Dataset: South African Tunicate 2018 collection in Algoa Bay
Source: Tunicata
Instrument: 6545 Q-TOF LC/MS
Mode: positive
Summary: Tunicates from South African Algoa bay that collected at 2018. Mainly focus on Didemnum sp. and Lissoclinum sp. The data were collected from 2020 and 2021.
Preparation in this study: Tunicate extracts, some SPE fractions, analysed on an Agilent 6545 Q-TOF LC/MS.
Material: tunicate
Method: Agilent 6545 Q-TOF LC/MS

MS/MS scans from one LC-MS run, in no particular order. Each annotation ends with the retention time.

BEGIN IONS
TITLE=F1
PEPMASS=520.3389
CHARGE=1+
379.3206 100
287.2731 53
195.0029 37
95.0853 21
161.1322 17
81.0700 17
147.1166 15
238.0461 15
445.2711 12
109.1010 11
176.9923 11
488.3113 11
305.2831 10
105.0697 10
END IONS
Fragments are those of a lysophosphatidylethanolamine. Mass fits LPE 21:2, C26H50NO7P, as [M+H]+. RT 327 s.

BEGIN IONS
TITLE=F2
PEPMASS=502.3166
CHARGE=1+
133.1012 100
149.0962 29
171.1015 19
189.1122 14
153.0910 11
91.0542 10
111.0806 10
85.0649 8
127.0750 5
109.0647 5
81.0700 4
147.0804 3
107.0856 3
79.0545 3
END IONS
Assigned ions: 189.1122 C9H17O4+, 171.1015 C9H15O3+, 149.0962 C10H13O+, 133.1012 C10H13+. [M+NH4]+ of C29H40O6; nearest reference CCCc1ccc(C2OC(C(O)CO)C3OC(c4ccc(CCC)cc4)OC(CCC)C3O2)cc1, or a close isomer. Belongs to Benzene and substituted derivatives. RT 375 s.

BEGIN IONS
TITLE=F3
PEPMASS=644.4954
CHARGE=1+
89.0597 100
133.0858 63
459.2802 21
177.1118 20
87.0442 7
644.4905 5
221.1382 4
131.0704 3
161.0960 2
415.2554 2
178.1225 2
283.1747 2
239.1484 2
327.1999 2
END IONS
Likely formula C32H66O11 ([M+NH4]+, ion C32H70NO11+). Likely class: Organooxygen compounds. (p = 0.90). RT 314 s.
Possible structures for C32H66O11 [M+NH4]+ (probability): CCCCCCCCCCCCOCCOCCOCCOCCOCCOCCOCCOCCOCCOCCO (37%) | CC(C)CC(C)CC(CC(C)C)OCCOCCOCCOCCOCCOCCOCCOCCOCCOCCO (6%) | CCCCCCCCCCC(C)OCCOCCOCCOCCOCCOCCOCCOCCOCCOCCO (in silico) (4%) | none of these (53%)

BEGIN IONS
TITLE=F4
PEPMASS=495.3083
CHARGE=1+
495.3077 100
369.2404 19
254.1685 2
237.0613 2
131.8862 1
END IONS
The ion is C29H44NaO5+. This ion alone may not settle the call. (p = 0.91). RT 416 s.

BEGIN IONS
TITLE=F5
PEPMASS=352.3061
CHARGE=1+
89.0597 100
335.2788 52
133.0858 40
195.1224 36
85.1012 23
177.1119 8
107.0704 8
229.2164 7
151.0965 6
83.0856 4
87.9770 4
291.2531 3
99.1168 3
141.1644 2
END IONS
Likely formula C18H38O5 ([M+NH4]+, ion C18H42NO5+). Likely class: Organooxygen compounds. (p = 0.99). RT 301 s.
Possible structures for C18H38O5 [M+NH4]+ (probability): 2-[2-[2-(2-decoxyethoxy)ethoxy]ethoxy]ethanol, CCCCCCCCCCOCCOCCOCCOCCO (37%) | 2-[2-[2-[2-(8-methylnonoxy)ethoxy]ethoxy]ethoxy]ethanol, CC(C)CCCCCCCOCCOCCOCCOCCO (5%) | none of these (58%)

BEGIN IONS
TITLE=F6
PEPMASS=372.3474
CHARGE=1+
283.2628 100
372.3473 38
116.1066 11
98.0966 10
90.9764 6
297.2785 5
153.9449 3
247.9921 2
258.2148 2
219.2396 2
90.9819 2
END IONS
Likely formula C22H45NO3 ([M+H]+, ion C22H46NO3+). (p = 0.95). RT 328 s.

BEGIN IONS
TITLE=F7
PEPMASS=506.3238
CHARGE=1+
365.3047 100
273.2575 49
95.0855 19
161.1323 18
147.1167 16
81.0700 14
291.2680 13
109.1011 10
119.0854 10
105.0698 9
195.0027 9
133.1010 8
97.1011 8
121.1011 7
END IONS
lysophosphatidylethanolamine; LPE 20:2; C25H48NO7P; [M+H]+. RT 312 s.

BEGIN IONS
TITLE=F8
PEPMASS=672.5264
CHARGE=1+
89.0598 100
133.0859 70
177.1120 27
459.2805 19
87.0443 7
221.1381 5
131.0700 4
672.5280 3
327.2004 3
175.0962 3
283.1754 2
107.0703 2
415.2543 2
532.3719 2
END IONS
Likely formula C34H70O11 ([M+NH4]+, ion C34H74NO11+). Likely class: Organooxygen compounds. (p = 0.93). RT 394 s.
Possible structures for C34H70O11 [M+NH4]+ (probability): CCCCCCCCCCCCCCOCCOCCOCCOCCOCCOCCOCCOCCOCCOCCO (28%) | CCCCCCCCCCCCC(C)OCCOCCOCCOCCOCCOCCOCCOCCOCCOCCO (in silico) (5%) | none of these (67%)

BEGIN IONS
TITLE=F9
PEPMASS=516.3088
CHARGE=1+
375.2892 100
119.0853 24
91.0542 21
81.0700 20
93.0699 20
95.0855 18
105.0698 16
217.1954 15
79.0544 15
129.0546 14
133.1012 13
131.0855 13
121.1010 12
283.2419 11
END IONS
Fragments are those of a lysophosphatidylethanolamine. Mass fits LPE 21:4, C26H46NO7P, as [M+H]+. The chain is known only by its carbons and double bonds. RT 290 s.

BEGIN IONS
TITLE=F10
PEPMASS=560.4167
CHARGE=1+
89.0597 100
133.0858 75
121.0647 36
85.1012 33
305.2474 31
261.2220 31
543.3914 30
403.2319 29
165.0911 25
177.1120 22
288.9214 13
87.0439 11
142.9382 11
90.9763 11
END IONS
Likely formula C30H54O8 ([M+NH4]+, ion C30H58NO8+). (p = 0.98). RT 347 s.

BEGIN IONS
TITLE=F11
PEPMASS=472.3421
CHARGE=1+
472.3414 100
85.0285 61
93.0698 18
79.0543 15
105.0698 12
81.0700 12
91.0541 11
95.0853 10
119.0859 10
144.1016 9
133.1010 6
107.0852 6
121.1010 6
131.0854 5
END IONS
C29H46NO4, [M]+: CAR 22:6 or an isomer (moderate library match). (acylcarnitine). RT 302 s.

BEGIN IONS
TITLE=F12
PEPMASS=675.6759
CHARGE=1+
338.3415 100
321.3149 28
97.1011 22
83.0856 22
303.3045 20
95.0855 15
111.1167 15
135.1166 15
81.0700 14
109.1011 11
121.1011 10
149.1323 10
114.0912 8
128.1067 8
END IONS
The ion is C44H87N2O2+. Likely class: Fatty Acyls. (p = 0.99). RT 541 s.

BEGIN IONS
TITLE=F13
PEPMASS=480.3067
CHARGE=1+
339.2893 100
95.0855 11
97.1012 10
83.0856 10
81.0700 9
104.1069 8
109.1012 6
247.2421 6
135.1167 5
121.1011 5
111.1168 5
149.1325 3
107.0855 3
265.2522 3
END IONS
Fragments are those of a lysophosphatidylethanolamine. Mass fits LPE 18:1, C23H46NO7P, as [M+H]+. RT 291 s.

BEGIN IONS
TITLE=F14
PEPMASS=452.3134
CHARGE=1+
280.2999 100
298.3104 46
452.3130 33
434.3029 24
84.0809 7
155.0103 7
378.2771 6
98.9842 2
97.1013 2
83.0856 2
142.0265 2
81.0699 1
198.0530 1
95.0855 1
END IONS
Peaks explained: 298.3104 C19H40NO+, 280.2999 C19H38N+. Lipid LPE O-17:1 (C22H46NO6P, [M+H]+); chains and positions are not fixed. (p = 0.96). RT 313 s.

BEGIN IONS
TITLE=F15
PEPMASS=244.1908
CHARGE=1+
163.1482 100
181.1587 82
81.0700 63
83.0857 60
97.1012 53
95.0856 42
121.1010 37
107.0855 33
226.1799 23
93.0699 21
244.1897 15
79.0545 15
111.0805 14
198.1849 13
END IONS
Fragments: 181.1587 C12H21O+, 163.1482 C12H19+, 81.0700 C6H9+. The ion is C13H26NO3+. (p = 1.00). RT 459 s.

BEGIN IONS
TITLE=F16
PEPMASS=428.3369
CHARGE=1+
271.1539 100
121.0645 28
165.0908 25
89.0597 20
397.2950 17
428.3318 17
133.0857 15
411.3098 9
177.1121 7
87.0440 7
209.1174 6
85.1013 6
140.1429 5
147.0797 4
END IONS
The ion is C24H46NO5+. (p = 0.98). RT 337 s.

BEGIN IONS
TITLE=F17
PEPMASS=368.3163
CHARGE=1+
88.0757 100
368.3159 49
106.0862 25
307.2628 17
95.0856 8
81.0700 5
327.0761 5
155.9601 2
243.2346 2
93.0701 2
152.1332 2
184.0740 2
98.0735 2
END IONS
Lipid FA 18:2 amide of diethanolamine (C22H41NO3, [M+H]+); chains and positions are not fixed. (p = 0.93). RT 297 s.

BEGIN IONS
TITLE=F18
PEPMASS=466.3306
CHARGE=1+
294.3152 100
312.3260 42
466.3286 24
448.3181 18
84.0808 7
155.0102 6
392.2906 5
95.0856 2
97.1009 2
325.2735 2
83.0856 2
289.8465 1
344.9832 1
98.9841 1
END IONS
Fragments: 312.3260 C20H42NO+, 294.3152 C20H40N+. Likely formula C23H48NO6P ([M+H]+, ion C23H49NO6P+). Likely class: Glycerophospholipids. (p = 0.97). RT 334 s.

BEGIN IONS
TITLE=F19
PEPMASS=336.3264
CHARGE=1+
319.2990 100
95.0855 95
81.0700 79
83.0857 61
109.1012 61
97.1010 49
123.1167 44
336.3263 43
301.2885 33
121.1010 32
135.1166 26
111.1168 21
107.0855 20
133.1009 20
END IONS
Likely formula C22H41NO ([M+H]+, ion C22H42NO+). (p = 0.95). RT 491 s.

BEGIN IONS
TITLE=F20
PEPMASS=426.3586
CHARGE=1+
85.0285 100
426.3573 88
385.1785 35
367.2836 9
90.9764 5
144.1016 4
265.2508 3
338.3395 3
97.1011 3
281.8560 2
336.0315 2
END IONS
Peaks explained: 367.2836 C22H39O4+, 85.0285 C4H5O2+. Level 3: CAR 18:1 | C25H47NO4 | [M+H]+. Double-bond position and branching are not determined. RT 332 s.

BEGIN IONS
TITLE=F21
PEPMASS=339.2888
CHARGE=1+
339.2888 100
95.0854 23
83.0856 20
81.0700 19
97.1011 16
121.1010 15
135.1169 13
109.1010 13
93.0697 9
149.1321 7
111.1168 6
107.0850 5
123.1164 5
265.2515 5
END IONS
The ion is C21H39O3+. Likely class: Glycerolipids. (p = 1.00). RT 294 s.

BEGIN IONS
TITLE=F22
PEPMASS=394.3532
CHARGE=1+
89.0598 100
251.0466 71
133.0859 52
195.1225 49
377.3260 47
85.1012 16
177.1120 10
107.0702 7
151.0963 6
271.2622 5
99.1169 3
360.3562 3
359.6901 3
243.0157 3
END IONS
Assigned ions: 377.3260 C21H45O5+, 195.1225 C8H19O5+, 151.0963 C6H15O4+, 107.0702 C4H11O3+, 85.1012 C6H13+. Likely formula C21H44O5 ([M+NH4]+, ion C21H48NO5+). Likely class: Organooxygen compounds. (p = 0.91). RT 383 s.
Possible structures for C21H44O5 [M+NH4]+ (probability): 2-[2-[2-(2-tridecoxyethoxy)ethoxy]ethoxy]ethanol, CCCCCCCCCCCCCOCCOCCOCCOCCO (13%) | 2-[2-[2-(2-tridecan-7-yloxyethoxy)ethoxy]ethoxy]ethanol, CCCCCCC(CCCCCC)OCCOCCOCCOCCO (6%) | CCCCCCCCCCCC(C)OCCOCCOCCOCCO (in silico) (4%) | none of these (77%)

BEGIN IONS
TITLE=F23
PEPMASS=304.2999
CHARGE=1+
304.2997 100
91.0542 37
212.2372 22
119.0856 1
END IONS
The ion is C21H38N+. Likely class: Benzene and substituted derivatives. (p = 1.00). RT 292 s.

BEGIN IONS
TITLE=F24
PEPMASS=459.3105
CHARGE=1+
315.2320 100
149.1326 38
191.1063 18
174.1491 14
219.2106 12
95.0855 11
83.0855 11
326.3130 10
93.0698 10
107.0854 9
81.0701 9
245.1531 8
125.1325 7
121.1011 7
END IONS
Likely formula C28H42O5 ([M+H]+, ion C28H43O5+). Likely class: Prenol lipids. (p = 0.93). RT 405 s.
Possible structures for C28H42O5 [M+H]+ (probability): Chaxine B, CC(C)C(C)C=CC(C)C1CCC2C(=CC(=O)OC3(C)CCC(O)CC3=O)C(=O)CCC21C (41%) | CC(C)C(C)C=CC(C)C1CCC2C(=CC(=O)OC3CCC(C)(O)C(=O)C3)C(=O)CCC21C (16%) | none of these (43%)

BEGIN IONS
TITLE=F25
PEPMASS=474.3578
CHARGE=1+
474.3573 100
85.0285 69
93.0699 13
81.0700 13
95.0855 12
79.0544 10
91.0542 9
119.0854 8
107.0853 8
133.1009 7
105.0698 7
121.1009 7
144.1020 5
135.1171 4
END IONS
The ion is C29H48NO4+. Likely class: Fatty Acyls. (p = 1.00). RT 310 s.

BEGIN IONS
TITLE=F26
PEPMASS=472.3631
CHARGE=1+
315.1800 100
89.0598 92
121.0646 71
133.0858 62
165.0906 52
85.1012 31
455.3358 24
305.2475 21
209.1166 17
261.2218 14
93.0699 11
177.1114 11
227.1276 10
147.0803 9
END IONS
Peaks explained: 455.3358 C26H47O6+, 315.1800 C16H27O6+, 209.1166 C12H17O3+, 165.0906 C10H13O2+, 121.0646 C8H9O+, 85.1012 C6H13+. Likely formula C26H46O6 ([M+NH4]+, ion C26H50NO6+). Likely class: Benzene and substituted derivatives. (p = 0.99). RT 361 s.
Possible structures for C26H46O6 [M+NH4]+ (probability): CCCCCCCC(C)(C)c1ccc(OCCOCCOCCOCCOCCO)cc1 (in silico) (7%) | CCCCCCCCCCc1ccc(OCCOCCOCCOCCOCCO)cc1 (in silico) (6%) | none of these (87%)

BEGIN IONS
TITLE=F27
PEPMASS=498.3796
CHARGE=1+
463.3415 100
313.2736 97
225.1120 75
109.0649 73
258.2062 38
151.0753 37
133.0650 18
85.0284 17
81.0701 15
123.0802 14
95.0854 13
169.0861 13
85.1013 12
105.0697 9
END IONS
The ion is C28H52NO6+. (p = 0.98). RT 490 s.

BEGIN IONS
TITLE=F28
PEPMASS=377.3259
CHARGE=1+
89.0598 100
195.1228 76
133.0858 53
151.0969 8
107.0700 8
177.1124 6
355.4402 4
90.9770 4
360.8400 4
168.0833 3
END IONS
Likely formula C21H44O5 ([M+H]+, ion C21H45O5+). Likely class: Organooxygen compounds. (p = 0.98). RT 372 s.
Possible structures for C21H44O5 [M+H]+ (probability): 2-[2-[2-(2-tridecoxyethoxy)ethoxy]ethoxy]ethanol, CCCCCCCCCCCCCOCCOCCOCCOCCO (46%) | 2-[2-[2-[2-(11-methyldodecoxy)ethoxy]ethoxy]ethoxy]ethanol, CC(C)CCCCCCCCCCOCCOCCOCCOCCO (3%) | none of these (51%)

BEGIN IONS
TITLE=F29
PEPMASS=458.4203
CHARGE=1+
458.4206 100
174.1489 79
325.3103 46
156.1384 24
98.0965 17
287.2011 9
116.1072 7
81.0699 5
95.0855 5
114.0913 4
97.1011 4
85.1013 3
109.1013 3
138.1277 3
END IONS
Likely formula C27H55NO4 ([M+H]+, ion C27H56NO4+). Likely class: Fatty Acyls. (p = 0.92). RT 402 s.
Possible structures for C27H55NO4 [M+H]+ (probability): CCCCCCCCCCCCCCCCCC(=O)OC(C)CN(CC(C)O)CC(C)O (in silico) (10%) | none of these (90%)
